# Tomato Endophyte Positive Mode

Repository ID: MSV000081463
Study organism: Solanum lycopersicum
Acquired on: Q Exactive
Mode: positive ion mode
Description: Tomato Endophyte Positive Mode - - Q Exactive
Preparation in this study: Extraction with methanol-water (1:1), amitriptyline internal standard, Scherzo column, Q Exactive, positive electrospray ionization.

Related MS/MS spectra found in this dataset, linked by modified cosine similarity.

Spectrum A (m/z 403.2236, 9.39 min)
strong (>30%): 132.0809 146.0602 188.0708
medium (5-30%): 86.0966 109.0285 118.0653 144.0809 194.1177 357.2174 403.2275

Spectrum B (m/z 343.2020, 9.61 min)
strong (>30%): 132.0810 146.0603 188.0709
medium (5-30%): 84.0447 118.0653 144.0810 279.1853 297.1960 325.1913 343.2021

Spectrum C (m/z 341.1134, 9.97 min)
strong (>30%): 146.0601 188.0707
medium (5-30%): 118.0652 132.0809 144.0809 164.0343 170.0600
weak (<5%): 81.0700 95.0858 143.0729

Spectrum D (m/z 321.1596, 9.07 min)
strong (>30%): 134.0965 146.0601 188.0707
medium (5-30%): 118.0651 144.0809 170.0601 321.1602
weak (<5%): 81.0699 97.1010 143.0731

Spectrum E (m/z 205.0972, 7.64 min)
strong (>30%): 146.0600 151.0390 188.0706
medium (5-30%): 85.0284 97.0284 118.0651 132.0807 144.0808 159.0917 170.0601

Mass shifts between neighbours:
C vs E: delta m/z 136.0162, +C7H4O3
B vs E: delta m/z 138.1048, +C9H14O
A vs E: delta m/z 198.1263, +C11H18O3
A vs D: delta m/z 82.0640, +C2H10O3

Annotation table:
E: Assigned ions: 188.0706 C11H10NO2+, 146.0600 C9H8NO+, 144.0808 C10H10N+, 118.0651 C8H8N+. [M+H]+, C11H12N2O2, NC(Cc1c[nH]c2ccccc12)C(=O)O, Tryptophan [level 2] The isomer O=C(O)CNCc1c[nH]c2ccccc12 fits about as well. (Organoheterocyclic compounds > Indoles and derivatives)
C: C18H17N2O5+; most likely C18H16N2O5 as [M+H]+. No structure assigned.
B: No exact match. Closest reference: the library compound, CCC=CCCCNC(Cc1c[nH]c2ccccc12)C(=O)O ([M+H]+ 301.1911), shifted by +42.0106 (+C2H2O). Formula C20H26N2O3, [M+H]+. The link is tentative.
A: C22H31N2O5+; most likely C22H30N2O5 as [M+H]+. No structure assigned.
D: Ion formula C20H21N2O2+; adduct and structure open. Confidence 0.99.
